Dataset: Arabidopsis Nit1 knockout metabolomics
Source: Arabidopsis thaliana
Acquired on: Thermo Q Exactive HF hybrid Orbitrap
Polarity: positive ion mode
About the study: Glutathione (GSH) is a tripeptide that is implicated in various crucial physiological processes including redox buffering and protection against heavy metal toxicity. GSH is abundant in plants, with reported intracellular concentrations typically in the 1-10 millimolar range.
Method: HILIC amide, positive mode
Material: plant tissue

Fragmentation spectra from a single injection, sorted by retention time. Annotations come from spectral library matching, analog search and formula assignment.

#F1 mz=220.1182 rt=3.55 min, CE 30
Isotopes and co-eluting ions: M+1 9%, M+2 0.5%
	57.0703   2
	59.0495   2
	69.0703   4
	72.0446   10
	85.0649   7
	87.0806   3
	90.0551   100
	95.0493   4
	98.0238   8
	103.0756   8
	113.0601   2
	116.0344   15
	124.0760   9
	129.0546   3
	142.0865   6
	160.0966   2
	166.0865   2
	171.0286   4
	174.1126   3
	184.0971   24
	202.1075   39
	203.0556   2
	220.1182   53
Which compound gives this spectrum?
[M+H]+ of pantothenic acid (C9H17NO5); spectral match. CC(C)(CO)C(O)C(=O)NCCC(=O)O.
Peaks: 57.0703 C4H9+; 59.0495 C3H7O+; 69.0703 C5H9+; 72.0446 C3H6NO+; 85.0649 C5H9O+; 87.0806 C5H11O+; 90.0551 C3H8NO2+; 95.0493 C6H7O+; 98.0238 C4H4NO2+; 103.0756 C5H11O2+ from *C(O)C(C)(C)CO; 113.0601 C6H9O2+; 116.0344 C4H6NO3+ from *C(=O)NCCC(=O)O; 124.0760 C7H10NO+ (C2H8O4 lost); 142.0865 C7H12NO2+ (C2H6O3 lost); 160.0966 C7H14NO3+ from *CNC(=O)C(O)C(C)(C)CO; 166.0865 C9H12NO2+ (3 H2O lost); 174.1126 C8H16NO3+ (CH2O2 lost); 184.0971 C9H14NO3+ (2 H2O lost); 202.1075 C9H16NO4+ (H2O lost); 220.1182 precursor

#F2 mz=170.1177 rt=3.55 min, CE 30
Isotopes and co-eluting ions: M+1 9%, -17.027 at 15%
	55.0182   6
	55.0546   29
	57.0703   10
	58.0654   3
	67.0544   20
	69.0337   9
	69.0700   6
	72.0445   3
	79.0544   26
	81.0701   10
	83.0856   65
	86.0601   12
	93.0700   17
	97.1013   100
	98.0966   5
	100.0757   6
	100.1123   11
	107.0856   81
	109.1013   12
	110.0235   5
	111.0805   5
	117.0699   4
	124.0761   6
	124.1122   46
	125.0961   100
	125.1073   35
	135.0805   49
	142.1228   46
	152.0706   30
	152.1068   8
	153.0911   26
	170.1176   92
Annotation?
Composition C9H16NO2+; not identified further.
Peaks: 55.0182 C3H3O+; 55.0546 C4H7+; 57.0703 C4H9+; 67.0544 C5H7+; 69.0337 C4H5O+; 69.0700 C5H9+; 79.0544 C6H7+ (C3H9NO2 lost); 81.0701 C6H9+ (C3H7NO2 lost); 83.0856 C6H11+ (C3H5NO2 lost); 86.0601 C4H8NO+ (C5H8O lost); 93.0700 C7H9+ (C2H7NO2 lost); 97.1013 C7H13+ (C2H3NO2 lost); 98.0966 C6H12N+ (C3H4O2 lost); 100.0757 C5H10NO+ (C4H6O lost); 100.1123 C6H14N+ (C3H2O2 lost); 107.0856 C8H11+ (CH5NO2 lost); 109.1013 C8H13+ (CH3NO2 lost); 111.0805 C7H11O+ (C2H5NO lost); 117.0699 C9H9+ (2 H2O + NH3 lost); 124.0761 C7H10NO+ (C2H6O lost); 124.1122 C8H14N+ (CH2O2 lost); 125.0961 C8H13O+ (CH3NO lost); 135.0805 C9H11O+ (H2O + NH3 lost); 142.1228 C8H16NO+ (CO lost); 152.1068 C9H14NO+ (H2O lost); 153.0911 C9H13O2+ (NH3 lost); 170.1176 precursor

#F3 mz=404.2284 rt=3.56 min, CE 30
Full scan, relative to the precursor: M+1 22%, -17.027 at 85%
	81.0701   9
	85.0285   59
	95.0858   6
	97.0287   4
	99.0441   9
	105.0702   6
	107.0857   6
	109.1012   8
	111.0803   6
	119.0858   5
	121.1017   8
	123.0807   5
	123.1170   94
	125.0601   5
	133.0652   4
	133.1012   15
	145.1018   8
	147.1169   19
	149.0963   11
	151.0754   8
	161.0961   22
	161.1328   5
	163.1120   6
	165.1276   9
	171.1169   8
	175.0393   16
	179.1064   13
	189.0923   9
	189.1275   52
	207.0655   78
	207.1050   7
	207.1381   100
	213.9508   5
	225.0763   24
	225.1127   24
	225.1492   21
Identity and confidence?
Likely formula C19H30O8 ([M+NH4]+, ion C19H34NO8+).
Peaks: 81.0701 C6H9+; 85.0285 C4H5O2+; 95.0858 C7H11+; 99.0441 C5H7O2+; 105.0702 C8H9+; 107.0857 C8H11+; 109.1012 C8H13+; 111.0803 C7H11O+; 119.0858 C9H11+; 121.1017 C9H13+; 123.0807 C8H11O+; 123.1170 C9H15+; 125.0601 C7H9O2+; 133.1012 C10H13+; 145.1018 C11H13+; 147.1169 C11H15+; 149.0963 C10H13O+; 151.0754 C9H11O2+; 161.0961 C11H13O+; 161.1328 C12H17+; 163.1120 C11H15O+; 165.1276 C11H17O+; 171.1169 C13H15+; 175.0393 C10H7O3+; 179.1064 C11H15O2+; 189.1275 C13H17O+; 207.0655 C11H11O4+; 207.1381 C13H19O2+; 225.1127 C12H17O4+; 225.1492 C13H21O3+

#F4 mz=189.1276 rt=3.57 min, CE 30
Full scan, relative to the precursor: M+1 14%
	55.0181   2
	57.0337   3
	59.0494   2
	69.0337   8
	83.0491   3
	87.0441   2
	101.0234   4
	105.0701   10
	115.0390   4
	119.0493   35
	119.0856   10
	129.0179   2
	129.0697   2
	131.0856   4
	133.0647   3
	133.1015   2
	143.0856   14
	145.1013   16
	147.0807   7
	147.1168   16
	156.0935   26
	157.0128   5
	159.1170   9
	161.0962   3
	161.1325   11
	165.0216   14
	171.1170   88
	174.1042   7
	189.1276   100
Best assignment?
Composition C13H17O+; not identified further.
Peaks: 69.0337 C4H5O+; 105.0701 C8H9+ (C5H8O lost); 119.0493 C8H7O+ (C5H10 lost); 119.0856 C9H11+ (C4H6O lost); 131.0856 C10H11+ (C3H6O lost); 143.0856 C11H11+ (C2H6O lost); 145.1013 C11H13+ (C2H4O lost); 147.0807 C10H11O+ (C3H6 lost); 147.1168 C11H15+ (C2H2O lost); 156.0935 C12H12+•; 159.1170 C12H15+ (CH2O lost); 161.1325 C12H17+ (CO lost); 171.1170 C13H15+ (H2O lost); 189.1276 precursor

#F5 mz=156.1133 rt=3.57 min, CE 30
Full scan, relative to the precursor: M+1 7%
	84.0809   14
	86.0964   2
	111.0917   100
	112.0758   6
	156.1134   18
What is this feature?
Likely formula C7H13N3O ([M+H]+, ion C7H14N3O+).
Peaks: 84.0809 C5H10N+ (C2H4N2O lost); 111.0917 C6H11N2+ (CH3NO lost); 112.0758 C6H10NO+ (CH4N2 lost); 156.1134 precursor

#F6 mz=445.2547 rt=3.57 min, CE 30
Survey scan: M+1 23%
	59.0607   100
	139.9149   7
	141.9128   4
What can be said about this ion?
Composition C21H37N2O8+; not identified further. Another ion of the same compound would help confirm this.
Peaks: 59.0607 C2H7N2+

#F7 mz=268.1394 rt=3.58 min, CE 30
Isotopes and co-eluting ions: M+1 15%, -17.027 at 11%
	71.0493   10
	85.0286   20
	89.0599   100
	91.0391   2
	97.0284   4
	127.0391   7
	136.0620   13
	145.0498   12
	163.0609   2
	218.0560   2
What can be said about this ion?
Composition C10H22NO7+; not identified further.
Peaks: 71.0493 C4H7O+; 85.0286 C4H5O2+; 89.0599 C4H9O2+; 97.0284 C5H5O2+; 127.0391 C6H7O3+; 145.0498 C6H9O4+

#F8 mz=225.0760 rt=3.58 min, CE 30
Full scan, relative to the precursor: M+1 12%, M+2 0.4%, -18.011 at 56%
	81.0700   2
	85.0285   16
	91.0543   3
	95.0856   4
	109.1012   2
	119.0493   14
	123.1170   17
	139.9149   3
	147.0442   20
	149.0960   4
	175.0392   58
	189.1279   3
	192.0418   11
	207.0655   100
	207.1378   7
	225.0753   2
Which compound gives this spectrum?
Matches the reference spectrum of Sinapic acid. Formula C11H12O5, ion [M+H]+, structure COc1cc(C=CC(=O)O)cc(OC)c1O. Possibly an in-source product of F3.
Peaks: 91.0543 C7H7+ benzyl/tropylium; 119.0493 C8H7O+; 147.0442 C9H7O2+ coumaroyl acylium; 175.0392 C10H7O3+ (CH6O2 lost); 192.0418 C10H8O4+•; 207.0655 C11H11O4+ (H2O lost); 225.0753 precursor

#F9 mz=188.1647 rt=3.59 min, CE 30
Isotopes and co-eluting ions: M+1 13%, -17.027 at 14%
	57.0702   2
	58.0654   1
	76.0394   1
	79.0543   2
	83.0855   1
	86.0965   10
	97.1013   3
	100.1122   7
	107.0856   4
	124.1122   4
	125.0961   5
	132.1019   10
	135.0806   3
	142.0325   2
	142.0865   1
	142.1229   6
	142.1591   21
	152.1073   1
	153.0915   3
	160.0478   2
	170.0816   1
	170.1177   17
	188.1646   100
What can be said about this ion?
Likely formula C10H21NO2 ([M+H]+, ion C10H22NO2+).
Peaks: 57.0702 C4H9+; 58.0654 C3H8N+; 76.0394 C2H6NO2+; 79.0543 C6H7+; 83.0855 C6H11+; 86.0965 C5H12N+; 97.1013 C7H13+ (C3H9NO2 lost); 100.1122 C6H14N+ (C4H8O2 lost); 107.0856 C8H11+ (C2H11NO2 lost); 124.1122 C8H14N+ (C2H8O2 lost); 125.0961 C8H13O+ (C2H9NO lost); 132.1019 C6H14NO2+ (C4H8 lost); 142.1229 C8H16NO+ (C2H6O lost); 142.1591 C9H20N+ (CH2O2 lost); 188.1646 precursor

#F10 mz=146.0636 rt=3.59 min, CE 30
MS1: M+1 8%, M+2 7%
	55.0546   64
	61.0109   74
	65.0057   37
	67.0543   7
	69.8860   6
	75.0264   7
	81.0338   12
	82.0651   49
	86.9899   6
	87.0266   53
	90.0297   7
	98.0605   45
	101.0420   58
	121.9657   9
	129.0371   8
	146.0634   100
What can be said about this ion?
Composition C6H12NOS+; not identified further. Class: Sulfoxides.
Peaks: 55.0546 C4H7+ (C2H5NOS lost); 61.0109 C2H5S+ (C4H7NO lost); 65.0057 CH5OS+ (C5H7N lost); 67.0543 C5H7+ (CH5NOS lost); 75.0264 C3H7S+ (C3H5NO lost); 81.0338 C5H5O+ (CH7NS lost); 82.0651 C5H8N+ (CH4OS lost); 86.9899 C3H3OS+ (C3H9N lost); 87.0266 C4H7S+ (C2H5NO lost); 98.0605 C5H8NO+ (CH4S lost); 101.0420 C5H9S+ (CH3NO lost); 129.0371 C6H9OS+ (NH3 lost); 146.0634 precursor

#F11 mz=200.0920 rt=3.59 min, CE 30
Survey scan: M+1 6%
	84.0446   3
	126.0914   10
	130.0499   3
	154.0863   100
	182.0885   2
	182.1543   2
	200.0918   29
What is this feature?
Composition C9H14NO4+; not identified further.
Peaks: 126.0914 C7H12NO+ (C2H2O3 lost); 154.0863 C8H12NO2+ (CH2O2 lost); 200.0918 precursor

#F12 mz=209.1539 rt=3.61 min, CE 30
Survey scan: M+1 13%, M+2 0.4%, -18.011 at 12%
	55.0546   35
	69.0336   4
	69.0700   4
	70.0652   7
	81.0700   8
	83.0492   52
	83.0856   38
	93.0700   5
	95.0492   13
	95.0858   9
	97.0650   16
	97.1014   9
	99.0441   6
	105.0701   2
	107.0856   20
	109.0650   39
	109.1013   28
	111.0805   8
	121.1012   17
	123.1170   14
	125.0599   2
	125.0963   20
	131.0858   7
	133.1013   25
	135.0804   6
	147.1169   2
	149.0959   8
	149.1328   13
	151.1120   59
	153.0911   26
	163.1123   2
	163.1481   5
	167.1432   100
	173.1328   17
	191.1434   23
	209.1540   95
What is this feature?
Composition C13H21O2+; not identified further.
Peaks: 55.0546 C4H7+; 69.0336 C4H5O+; 69.0700 C5H9+; 81.0700 C6H9+; 83.0492 C5H7O+; 83.0856 C6H11+; 93.0700 C7H9+; 95.0492 C6H7O+; 95.0858 C7H11+; 97.0650 C6H9O+; 97.1014 C7H13+; 99.0441 C5H7O2+; 107.0856 C8H11+; 109.0650 C7H9O+; 109.1013 C8H13+; 111.0805 C7H11O+ (C6H10O lost); 121.1012 C9H13+ (C4H8O2 lost); 123.1170 C9H15+ (C4H6O2 lost); 125.0963 C8H13O+ (C5H8O lost); 131.0858 C10H11+ (C3H10O2 lost); 133.1013 C10H13+ (C3H8O2 lost); 135.0804 C9H11O+ (C4H10O lost); 149.0959 C10H13O+ (C3H8O lost); 149.1328 C11H17+ (C2H4O2 lost); 151.1120 C10H15O+ (C3H6O lost); 153.0911 C9H13O2+ (C4H8 lost); 163.1481 C12H19+ (CH2O2 lost); 167.1432 C11H19O+ (C2H2O lost); 173.1328 C13H17+ (2 H2O lost); 191.1434 C13H19O+ (H2O lost); 209.1540 precursor

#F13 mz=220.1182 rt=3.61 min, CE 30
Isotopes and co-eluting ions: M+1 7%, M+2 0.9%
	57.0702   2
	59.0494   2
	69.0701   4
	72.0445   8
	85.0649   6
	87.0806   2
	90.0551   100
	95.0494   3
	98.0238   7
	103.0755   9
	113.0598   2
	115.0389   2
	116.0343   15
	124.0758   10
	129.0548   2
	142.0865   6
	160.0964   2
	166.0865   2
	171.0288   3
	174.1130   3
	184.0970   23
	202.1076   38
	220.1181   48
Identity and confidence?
Neutral formula C9H17NO5 ([M+H]+); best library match pantothenic acid, SMILES CC(C)(CO)C(O)C(=O)NCCC(=O)O.
Peaks: 57.0702 C4H9+; 59.0494 C3H7O+; 69.0701 C5H9+; 72.0445 C3H6NO+; 85.0649 C5H9O+; 87.0806 C5H11O+; 90.0551 C3H8NO2+; 95.0494 C6H7O+; 98.0238 C4H4NO2+; 103.0755 C5H11O2+ from *C(O)C(C)(C)CO; 113.0598 C6H9O2+; 116.0343 C4H6NO3+ from *C(=O)NCCC(=O)O; 124.0758 C7H10NO+ (C2H8O4 lost); 142.0865 C7H12NO2+ (C2H6O3 lost); 160.0964 C7H14NO3+ from *CNC(=O)C(O)C(C)(C)CO; 166.0865 C9H12NO2+ (3 H2O lost); 174.1130 C8H16NO3+ (CH2O2 lost); 184.0970 C9H14NO3+ (2 H2O lost); 202.1076 C9H16NO4+ (H2O lost); 220.1181 precursor

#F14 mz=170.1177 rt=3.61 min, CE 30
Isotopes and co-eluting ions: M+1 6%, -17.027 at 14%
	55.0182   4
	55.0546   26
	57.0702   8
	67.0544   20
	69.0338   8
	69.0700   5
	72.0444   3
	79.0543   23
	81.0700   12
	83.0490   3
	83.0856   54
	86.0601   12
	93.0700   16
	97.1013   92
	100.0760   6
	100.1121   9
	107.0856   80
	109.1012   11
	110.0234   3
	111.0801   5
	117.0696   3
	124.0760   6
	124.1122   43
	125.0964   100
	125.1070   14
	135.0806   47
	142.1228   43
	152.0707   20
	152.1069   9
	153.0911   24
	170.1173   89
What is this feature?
Composition C9H16NO2+; not identified further.
Peaks: 55.0182 C3H3O+; 55.0546 C4H7+; 57.0702 C4H9+; 67.0544 C5H7+; 69.0338 C4H5O+; 69.0700 C5H9+; 79.0543 C6H7+ (C3H9NO2 lost); 81.0700 C6H9+ (C3H7NO2 lost); 83.0856 C6H11+ (C3H5NO2 lost); 86.0601 C4H8NO+ (C5H8O lost); 93.0700 C7H9+ (C2H7NO2 lost); 97.1013 C7H13+ (C2H3NO2 lost); 100.0760 C5H10NO+ (C4H6O lost); 100.1121 C6H14N+ (C3H2O2 lost); 107.0856 C8H11+ (CH5NO2 lost); 109.1012 C8H13+ (CH3NO2 lost); 111.0801 C7H11O+ (C2H5NO lost); 124.0760 C7H10NO+ (C2H6O lost); 124.1122 C8H14N+ (CH2O2 lost); 125.0964 C8H13O+ (CH3NO lost); 135.0806 C9H11O+ (H2O + NH3 lost); 142.1228 C8H16NO+ (CO lost); 152.1069 C9H14NO+ (H2O lost); 153.0911 C9H13O2+ (NH3 lost); 170.1173 precursor

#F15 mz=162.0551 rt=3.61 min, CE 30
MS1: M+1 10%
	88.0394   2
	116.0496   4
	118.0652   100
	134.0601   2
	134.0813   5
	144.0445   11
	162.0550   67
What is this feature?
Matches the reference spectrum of Indole-3-carboxylic acid. Formula C9H7NO2, ion [M+H]+, structure O=C(O)c1c[nH]c2ccccc12. No standard was run, so an isomer is possible.
Peaks: 116.0496 C8H6N+ (CH2O2 lost); 118.0652 C8H8N+ (CO2 lost); 134.0601 C8H8NO+ (CO lost); 144.0445 C9H6NO+ (H2O lost); 162.0550 precursor

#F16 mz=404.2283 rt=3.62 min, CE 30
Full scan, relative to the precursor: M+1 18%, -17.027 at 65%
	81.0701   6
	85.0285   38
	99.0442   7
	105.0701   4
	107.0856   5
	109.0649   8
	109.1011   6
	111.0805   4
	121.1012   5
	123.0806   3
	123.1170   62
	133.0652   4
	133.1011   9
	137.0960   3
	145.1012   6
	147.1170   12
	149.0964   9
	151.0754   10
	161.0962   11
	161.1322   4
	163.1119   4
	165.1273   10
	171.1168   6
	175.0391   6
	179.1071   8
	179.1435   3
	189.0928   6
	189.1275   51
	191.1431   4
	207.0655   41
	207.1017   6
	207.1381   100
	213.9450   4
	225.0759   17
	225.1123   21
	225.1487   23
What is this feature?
Likely formula C19H30O8 ([M+NH4]+, ion C19H34NO8+).
Peaks: 81.0701 C6H9+; 85.0285 C4H5O2+; 99.0442 C5H7O2+; 105.0701 C8H9+; 107.0856 C8H11+; 109.0649 C7H9O+; 109.1011 C8H13+; 121.1012 C9H13+; 123.1170 C9H15+; 133.0652 C9H9O+; 133.1011 C10H13+; 145.1012 C11H13+; 147.1170 C11H15+; 149.0964 C10H13O+; 151.0754 C9H11O2+; 161.0962 C11H13O+; 161.1322 C12H17+; 163.1119 C11H15O+; 165.1273 C11H17O+; 171.1168 C13H15+; 175.0391 C10H7O3+; 179.1071 C11H15O2+; 189.1275 C13H17O+; 207.0655 C11H11O4+; 207.1017 C12H15O3+; 207.1381 C13H19O2+; 225.1123 C12H17O4+; 225.1487 C13H21O3+

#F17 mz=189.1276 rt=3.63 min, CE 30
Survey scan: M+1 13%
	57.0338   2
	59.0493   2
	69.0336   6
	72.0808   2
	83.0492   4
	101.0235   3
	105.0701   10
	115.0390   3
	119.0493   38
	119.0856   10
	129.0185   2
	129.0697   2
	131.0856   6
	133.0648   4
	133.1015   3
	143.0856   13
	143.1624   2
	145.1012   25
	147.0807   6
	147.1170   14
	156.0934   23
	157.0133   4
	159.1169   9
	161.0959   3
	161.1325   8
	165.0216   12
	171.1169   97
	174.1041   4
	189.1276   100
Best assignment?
Composition C13H17O+; not identified further.
Peaks: 69.0336 C4H5O+; 83.0492 C5H7O+; 105.0701 C8H9+ (C5H8O lost); 119.0493 C8H7O+ (C5H10 lost); 119.0856 C9H11+ (C4H6O lost); 131.0856 C10H11+ (C3H6O lost); 133.0648 C9H9O+ (C4H8 lost); 143.0856 C11H11+ (C2H6O lost); 145.1012 C11H13+ (C2H4O lost); 147.0807 C10H11O+ (C3H6 lost); 147.1170 C11H15+ (C2H2O lost); 156.0934 C12H12+•; 159.1169 C12H15+ (CH2O lost); 161.1325 C12H17+ (CO lost); 171.1169 C13H15+ (H2O lost); 189.1276 precursor

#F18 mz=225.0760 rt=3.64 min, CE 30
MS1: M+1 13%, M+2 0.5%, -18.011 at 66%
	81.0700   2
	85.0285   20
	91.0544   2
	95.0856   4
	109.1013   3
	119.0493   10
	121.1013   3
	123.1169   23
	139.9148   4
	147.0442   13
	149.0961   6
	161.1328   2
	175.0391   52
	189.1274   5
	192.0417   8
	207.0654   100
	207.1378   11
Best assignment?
Formula C11H12O5, ion [M+H]+. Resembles Sinapic acid (COc1cc(C=CC(=O)O)cc(OC)c1O) but not peak for peak; possibly an isomer. Co-elutes with F16, which gives this ion as a fragment: possibly formed in the source.
Peaks: 91.0544 C7H7+; 119.0493 C8H7O+; 147.0442 C9H7O2+ (C2H6O3 lost); 175.0391 C10H7O3+ (CH6O2 lost); 207.0654 C11H11O4+ (H2O lost)
